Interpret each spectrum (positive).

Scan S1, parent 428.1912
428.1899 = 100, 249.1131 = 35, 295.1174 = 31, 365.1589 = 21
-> The ion is C20H30NO9+.
Peak assignments: 249.1131 C14H17O4+; 295.1174 C15H19O6+; 365.1589 C19H25O7+; 428.1899 C20H30NO9+ (precursor)

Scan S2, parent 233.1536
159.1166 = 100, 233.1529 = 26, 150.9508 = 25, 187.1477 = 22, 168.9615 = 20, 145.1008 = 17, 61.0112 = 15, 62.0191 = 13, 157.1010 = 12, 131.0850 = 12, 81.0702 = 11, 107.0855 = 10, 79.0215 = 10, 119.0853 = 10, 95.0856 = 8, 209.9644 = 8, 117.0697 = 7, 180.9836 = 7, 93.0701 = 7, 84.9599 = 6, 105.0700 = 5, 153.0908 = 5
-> The ion is C15H21O2+.
Structure candidates for C15H22O3 [M+H-H2O]+, most likely first: 11-beta-H,13-dihydrosantamarine, CC1=CCC(O)C2(C)CCC3C(C)C(=O)OC3C12: 0.11; 3alpha-Hydroxyartemisinic acid, CC1=CC2C(CC1O)C(C)=CCC2C(C)C(=O)O: 0.03; other: 0.86
Peak assignments: 81.0702 C6H9+; 93.0701 C7H9+; 95.0856 C7H11+; 105.0700 C8H9+; 107.0855 C8H11+; 117.0697 C9H9+; 119.0853 C9H11+; 131.0850 C10H11+; 145.1008 C11H13+; 153.0908 C9H13O2+; 157.1010 C12H13+; 159.1166 C12H15+; 187.1477 C14H19+; 233.1529 C15H21O2+ (precursor)

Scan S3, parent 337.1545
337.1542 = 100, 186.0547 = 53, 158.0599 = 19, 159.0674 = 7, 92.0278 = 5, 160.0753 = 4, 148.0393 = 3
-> The ion is C20H21N2O3+.
Peak assignments: 148.0393 C8H6NO2+; 158.0599 C10H8NO+; 159.0674 C10H9NO+•; 160.0753 C10H10NO+; 186.0547 C11H8NO2+; 337.1542 C20H21N2O3+ (precursor)

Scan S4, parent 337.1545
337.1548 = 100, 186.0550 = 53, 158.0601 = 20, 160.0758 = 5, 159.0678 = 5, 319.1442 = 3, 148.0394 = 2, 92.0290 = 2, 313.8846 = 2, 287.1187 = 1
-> The ion is C20H21N2O3+.
Peak assignments: 158.0601 C10H8NO+; 160.0758 C10H10NO+; 186.0550 C11H8NO2+; 319.1442 C20H19N2O2+; 337.1548 C20H21N2O3+ (precursor)

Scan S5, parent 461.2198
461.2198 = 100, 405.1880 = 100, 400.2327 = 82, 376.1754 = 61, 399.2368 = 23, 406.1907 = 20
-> No annotation.

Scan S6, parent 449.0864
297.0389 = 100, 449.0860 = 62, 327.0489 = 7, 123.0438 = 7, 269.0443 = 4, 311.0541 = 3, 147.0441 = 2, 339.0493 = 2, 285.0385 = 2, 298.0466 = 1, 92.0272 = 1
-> The ion is C24H17O9+.
Peak assignments: 123.0438 C7H7O2+; 297.0389 C16H9O6+; 327.0489 C17H11O7+; 449.0860 C24H17O9+ (precursor)

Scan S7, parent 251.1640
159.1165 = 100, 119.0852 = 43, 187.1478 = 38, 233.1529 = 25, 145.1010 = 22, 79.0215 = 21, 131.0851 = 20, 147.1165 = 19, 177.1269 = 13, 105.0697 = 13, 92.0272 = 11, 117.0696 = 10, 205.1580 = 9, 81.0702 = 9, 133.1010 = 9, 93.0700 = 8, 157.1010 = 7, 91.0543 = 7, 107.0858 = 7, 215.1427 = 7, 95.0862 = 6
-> The ion is C15H23O3+.
Peak assignments: 81.0702 C6H9+; 91.0543 C7H7+; 93.0700 C7H9+; 95.0862 C7H11+; 105.0697 C8H9+; 107.0858 C8H11+; 117.0696 C9H9+; 119.0852 C9H11+; 131.0851 C10H11+; 133.1010 C10H13+; 145.1010 C11H13+; 147.1165 C11H15+; 157.1010 C12H13+; 159.1165 C12H15+; 177.1269 C12H17O+; 187.1478 C14H19+; 205.1580 C14H21O+; 215.1427 C15H19O+; 233.1529 C15H21O2+

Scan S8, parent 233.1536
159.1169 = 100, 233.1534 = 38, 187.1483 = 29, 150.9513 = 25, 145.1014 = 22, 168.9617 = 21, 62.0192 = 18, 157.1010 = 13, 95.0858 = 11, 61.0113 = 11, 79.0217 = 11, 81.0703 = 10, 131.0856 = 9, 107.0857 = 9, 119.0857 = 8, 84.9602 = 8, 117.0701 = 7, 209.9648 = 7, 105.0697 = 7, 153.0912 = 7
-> The ion is C15H21O2+.
Structure candidates for C15H22O3 [M+H-H2O]+, most likely first: 11-beta-H,13-dihydrosantamarine, CC1=CCC(O)C2(C)CCC3C(C)C(=O)OC3C12: 0.11; 3alpha-Hydroxyartemisinic acid, CC1=CC2C(CC1O)C(C)=CCC2C(C)C(=O)O: 0.03; other: 0.86
Peak assignments: 81.0703 C6H9+; 95.0858 C7H11+; 105.0697 C8H9+; 107.0857 C8H11+; 117.0701 C9H9+; 119.0857 C9H11+; 131.0856 C10H11+; 145.1014 C11H13+; 153.0912 C9H13O2+; 157.1010 C12H13+; 159.1169 C12H15+; 187.1483 C14H19+; 233.1534 C15H21O2+ (precursor)

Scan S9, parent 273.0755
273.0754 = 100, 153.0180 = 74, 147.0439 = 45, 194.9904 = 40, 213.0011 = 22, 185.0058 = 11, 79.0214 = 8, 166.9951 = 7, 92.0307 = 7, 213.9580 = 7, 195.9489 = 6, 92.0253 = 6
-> The ion is C15H13O5+.
Peak assignments: 147.0439 C9H7O2+; 153.0180 C7H5O4+; 273.0754 C15H13O5+ (precursor)

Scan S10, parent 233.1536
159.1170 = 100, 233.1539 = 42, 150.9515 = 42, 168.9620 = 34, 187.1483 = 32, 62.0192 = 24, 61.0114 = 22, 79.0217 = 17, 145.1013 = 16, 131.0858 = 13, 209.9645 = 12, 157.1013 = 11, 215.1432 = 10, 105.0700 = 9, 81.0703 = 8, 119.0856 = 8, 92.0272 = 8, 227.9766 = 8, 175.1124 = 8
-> The ion is C15H21O2+.
Structure candidates for C15H22O3 [M+H-H2O]+, most likely first: 11-beta-H,13-dihydrosantamarine, CC1=CCC(O)C2(C)CCC3C(C)C(=O)OC3C12: 0.11; 3alpha-Hydroxyartemisinic acid, CC1=CC2C(CC1O)C(C)=CCC2C(C)C(=O)O: 0.03; other: 0.86
Peak assignments: 81.0703 C6H9+; 105.0700 C8H9+; 119.0856 C9H11+; 131.0858 C10H11+; 145.1013 C11H13+; 157.1013 C12H13+; 159.1170 C12H15+; 175.1124 C12H15O+; 187.1483 C14H19+; 215.1432 C15H19O+; 233.1539 C15H21O2+ (precursor)

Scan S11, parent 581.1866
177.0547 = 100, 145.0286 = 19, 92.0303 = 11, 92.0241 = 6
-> The ion is C27H33O14+.
Structure candidates for C27H32O14 [M+H]+, most likely first: COC(=O)C1=COC(OC2OC(CO)C(O)C(O)C2O)C2C(CO)=CC(OC(=O)C=Cc3ccc(O)c(OC)c3)C12: 0.13; COC(=O)C1=COC(OC2OC(COC(=O)C=Cc3ccc(O)c(OC)c3)C(O)C(O)C2O)C2C(CO)=CC(O)C12: 0.04; other: 0.83
Peak assignments: 145.0286 C9H5O2+; 177.0547 C10H9O3+

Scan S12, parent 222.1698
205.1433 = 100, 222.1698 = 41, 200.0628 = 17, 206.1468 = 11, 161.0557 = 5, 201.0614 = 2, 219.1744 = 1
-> The ion is C10H24NO4+.
Peak assignments: 205.1433 C10H21O4+; 222.1698 C10H24NO4+ (precursor)

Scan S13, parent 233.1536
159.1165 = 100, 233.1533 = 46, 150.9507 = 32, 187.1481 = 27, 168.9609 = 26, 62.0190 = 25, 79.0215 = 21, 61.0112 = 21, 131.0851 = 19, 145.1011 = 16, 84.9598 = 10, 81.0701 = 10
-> The ion is C15H21O2+.
Structure candidates for C15H22O3 [M+H-H2O]+, most likely first: 11-beta-H,13-dihydrosantamarine, CC1=CCC(O)C2(C)CCC3C(C)C(=O)OC3C12: 0.11; 3alpha-Hydroxyartemisinic acid, CC1=CC2C(CC1O)C(C)=CCC2C(C)C(=O)O: 0.03; other: 0.86
Peak assignments: 81.0701 C6H9+; 131.0851 C10H11+; 145.1011 C11H13+; 159.1165 C12H15+; 187.1481 C14H19+; 233.1533 C15H21O2+ (precursor)

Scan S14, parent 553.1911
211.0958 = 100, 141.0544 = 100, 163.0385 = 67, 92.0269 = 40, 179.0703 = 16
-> The ion is C26H33O13+. Class: Prenol lipids.
Peak assignments: 141.0544 C7H9O3+; 163.0385 C9H7O3+; 179.0703 C10H11O3+; 211.0958 C11H15O4+

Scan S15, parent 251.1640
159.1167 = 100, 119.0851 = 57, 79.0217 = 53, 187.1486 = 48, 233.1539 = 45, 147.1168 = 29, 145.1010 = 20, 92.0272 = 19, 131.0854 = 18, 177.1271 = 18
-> The ion is C15H23O3+.
Peak assignments: 119.0851 C9H11+; 131.0854 C10H11+; 145.1010 C11H13+; 147.1168 C11H15+; 159.1167 C12H15+; 177.1271 C12H17O+; 187.1486 C14H19+; 233.1539 C15H21O2+

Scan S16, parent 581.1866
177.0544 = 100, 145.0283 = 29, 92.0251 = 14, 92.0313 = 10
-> The ion is C27H33O14+.
Structure candidates for C27H32O14 [M+H]+, most likely first: COC(=O)C1=COC(OC2OC(CO)C(O)C(O)C2O)C2C(CO)=CC(OC(=O)C=Cc3ccc(O)c(OC)c3)C12: 0.13; COC(=O)C1=COC(OC2OC(COC(=O)C=Cc3ccc(O)c(OC)c3)C(O)C(O)C2O)C2C(CO)=CC(O)C12: 0.04; other: 0.83
Peak assignments: 92.0251 C6H4O+•; 145.0283 C9H5O2+; 177.0544 C10H9O3+

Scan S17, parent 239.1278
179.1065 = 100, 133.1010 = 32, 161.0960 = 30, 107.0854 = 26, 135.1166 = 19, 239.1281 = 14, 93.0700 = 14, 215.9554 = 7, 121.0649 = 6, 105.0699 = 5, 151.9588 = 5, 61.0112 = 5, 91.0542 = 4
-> Ion C13H19O4+, likely [M+H]+ of C13H18O4; structure open.
Structure candidates for C13H18O4 [M+H]+, most likely first: CC(=O)OC1CC(C)(C)C2=CC(=O)OC2(C)C1 (in silico): 0.17; CC(=O)OC1CCC2(C)OC(=O)C=C2C1(C)C: 0.08; other: 0.75
Peak assignments: 93.0700 C7H9+; 105.0699 C8H9+; 107.0854 C8H11+; 121.0649 C8H9O+; 133.1010 C10H13+; 135.1166 C10H15+; 161.0960 C11H13O+; 179.1065 C11H15O2+; 239.1281 C13H19O4+ (precursor)

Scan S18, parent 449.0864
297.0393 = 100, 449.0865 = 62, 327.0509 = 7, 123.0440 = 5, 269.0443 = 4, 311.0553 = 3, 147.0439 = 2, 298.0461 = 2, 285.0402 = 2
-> The ion is C24H17O9+.
Peak assignments: 123.0440 C7H7O2+; 269.0443 C15H9O5+; 297.0393 C16H9O6+; 327.0509 C17H11O7+; 449.0865 C24H17O9+ (precursor)

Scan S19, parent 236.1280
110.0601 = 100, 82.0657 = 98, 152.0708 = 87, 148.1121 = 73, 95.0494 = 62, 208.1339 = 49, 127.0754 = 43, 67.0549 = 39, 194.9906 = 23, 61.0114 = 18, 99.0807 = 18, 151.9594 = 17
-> The ion is C13H18NO3+.
Peak assignments: 67.0549 C5H7+; 82.0657 C5H8N+; 95.0494 C6H7O+; 99.0807 C6H11O+; 110.0601 C6H8NO+; 127.0754 C7H11O2+; 148.1121 C10H14N+; 152.0708 C8H10NO2+; 208.1339 C12H18NO2+

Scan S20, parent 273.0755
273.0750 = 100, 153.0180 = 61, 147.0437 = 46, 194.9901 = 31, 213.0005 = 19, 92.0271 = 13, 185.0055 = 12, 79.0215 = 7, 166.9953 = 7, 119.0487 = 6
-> The ion is C15H13O5+.
Peak assignments: 119.0487 C8H7O+; 147.0437 C9H7O2+; 153.0180 C7H5O4+; 273.0750 C15H13O5+ (precursor)
